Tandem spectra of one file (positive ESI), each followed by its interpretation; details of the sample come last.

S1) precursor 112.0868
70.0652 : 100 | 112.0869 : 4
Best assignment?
Ion formula C5H10N3+; adduct and structure open. Retention 22.4 min.

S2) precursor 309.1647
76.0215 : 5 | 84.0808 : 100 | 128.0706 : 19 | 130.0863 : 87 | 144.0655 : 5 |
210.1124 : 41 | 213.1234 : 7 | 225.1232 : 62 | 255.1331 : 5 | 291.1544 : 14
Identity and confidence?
C12H25N2O7+; most likely C12H24N2O7 as [M+H]+. No structure assigned. Retention 22.1 min.
Structure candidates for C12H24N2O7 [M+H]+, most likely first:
  fructosyl-lysine, NC(CCCCNCC(=O)C(O)C(O)C(O)CO)C(=O)O (0.36)
  NC(CCCCNC(C=O)C(O)C(O)C(O)CO)C(=O)O (0.06)
  NCCCCC(N)C(=O)OC(C=O)C(O)C(O)C(O)CO (0.04)
  not listed (0.54)

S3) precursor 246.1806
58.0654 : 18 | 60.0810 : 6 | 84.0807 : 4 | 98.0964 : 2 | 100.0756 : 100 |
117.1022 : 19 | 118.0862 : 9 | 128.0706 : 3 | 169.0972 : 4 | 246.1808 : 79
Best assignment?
C11H24N3O3+; most likely C11H24N3O3 as [M]+. No structure assigned. Retention 22.1 min.
Structure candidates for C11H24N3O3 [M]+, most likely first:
  C[N+](C)(C)CC(=O)NCCCCC(N)C(=O)O (0.22)
  C[N+](C)(C)CC(=O)NC(CCCCN)C(=O)O (in silico) (0.12)
  not listed (0.66)

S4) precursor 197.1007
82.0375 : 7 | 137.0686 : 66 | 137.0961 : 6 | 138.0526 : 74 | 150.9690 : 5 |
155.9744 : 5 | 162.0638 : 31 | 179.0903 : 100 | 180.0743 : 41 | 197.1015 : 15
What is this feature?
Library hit: Arginine; C6H14N4O2; [M+Na]+; N=C(N)NCCCC(N)C(=O)O. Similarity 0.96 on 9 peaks. Retention 22.5 min.

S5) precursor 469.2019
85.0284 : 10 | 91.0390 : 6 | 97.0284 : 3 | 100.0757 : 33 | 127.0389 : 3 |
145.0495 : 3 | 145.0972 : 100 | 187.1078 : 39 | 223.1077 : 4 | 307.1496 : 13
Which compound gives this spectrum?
Main product ions: 187.1078 C8H15N2O3+, 145.0972 C6H13N2O2+, 100.0757 C5H10NO+. C18H33N2O12+; most likely C18H32N2O12 as [M+H]+. No structure assigned. Retention 22.2 min.
Structure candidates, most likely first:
  O=C(CN1CCOCC1)NC1OC(CO)C(OC2OC(CO)C(O)C(O)C2O)C(O)C1O as [M+H]+ (0.30)
  Glucosylgalactosyl hydroxylysine, NCC(CCC(N)C(=O)O)OC1OC(CO)C(O)C(O)C1OC1OC(CO)C(O)C(O)C1O as [M+H-H2O]+ (0.05)
  not listed (0.65)

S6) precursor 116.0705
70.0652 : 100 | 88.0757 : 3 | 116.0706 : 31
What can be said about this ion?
Ion formula C5H10NO2+; adduct and structure open. May be an in-source fragment. Retention 22.5 min.

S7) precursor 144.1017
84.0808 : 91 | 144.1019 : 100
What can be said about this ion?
Ion formula C7H14NO2+; adduct and structure open. Retention 22.3 min.

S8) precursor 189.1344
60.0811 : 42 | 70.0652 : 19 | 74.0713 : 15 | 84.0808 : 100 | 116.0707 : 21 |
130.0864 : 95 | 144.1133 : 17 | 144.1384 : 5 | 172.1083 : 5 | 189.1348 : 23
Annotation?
Ion formula C7H17N4O2+; adduct and structure open. Likely class: Carboxylic acids and derivatives. Retention 22.2 min.

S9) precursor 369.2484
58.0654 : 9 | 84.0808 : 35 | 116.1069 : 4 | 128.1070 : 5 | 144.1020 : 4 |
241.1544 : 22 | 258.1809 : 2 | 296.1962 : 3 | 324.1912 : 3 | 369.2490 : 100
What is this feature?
Fragment formulas: 241.1544 C12H21N2O3+, 144.1020 C7H14NO2+, 128.1070 C7H14NO+, 116.1069 C6H14NO+, 84.0808 C5H10N+, 58.0654 C3H8N+. Best ion formula, uncertain: C18H33N4O4+. Retention 22.3 min.

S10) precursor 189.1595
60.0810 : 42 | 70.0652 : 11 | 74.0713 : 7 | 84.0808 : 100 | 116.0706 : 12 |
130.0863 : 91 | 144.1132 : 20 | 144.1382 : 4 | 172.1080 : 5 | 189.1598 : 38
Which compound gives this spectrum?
Ion formula C9H21N2O2+; adduct and structure open. Likely class: Carboxylic acids and derivatives. Retention 22.4 min.

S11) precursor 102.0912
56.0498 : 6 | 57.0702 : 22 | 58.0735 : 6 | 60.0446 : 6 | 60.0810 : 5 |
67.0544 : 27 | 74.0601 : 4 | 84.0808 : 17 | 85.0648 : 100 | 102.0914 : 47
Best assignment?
Fragment formulas: 85.0648 C5H9O+, 84.0808 C5H10N+, 67.0544 C5H7+, 57.0702 C4H9+. Ion formula C5H12NO+; adduct and structure open. Retention 22.4 min.

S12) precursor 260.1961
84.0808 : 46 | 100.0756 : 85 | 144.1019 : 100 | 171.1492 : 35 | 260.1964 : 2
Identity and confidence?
C12H26N3O3+; most likely C12H25N3O3 as [M+H]+. No structure assigned. Likely class: Carboxylic acids and derivatives. Retention 22.1 min.
Structure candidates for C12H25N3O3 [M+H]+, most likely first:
  CC(=O)NCCCNCCCCNCCC(=O)O (in silico) (0.22)
  not listed (0.78)

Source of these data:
Organism: Mus musculus
Instrument: Thermo Exactive Plus Orbitrap
Treatment: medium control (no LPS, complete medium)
Genotype: wild type
Material: bone marrow-derived macrophages
Method: HILIC, positive mode
Time: 9 h
This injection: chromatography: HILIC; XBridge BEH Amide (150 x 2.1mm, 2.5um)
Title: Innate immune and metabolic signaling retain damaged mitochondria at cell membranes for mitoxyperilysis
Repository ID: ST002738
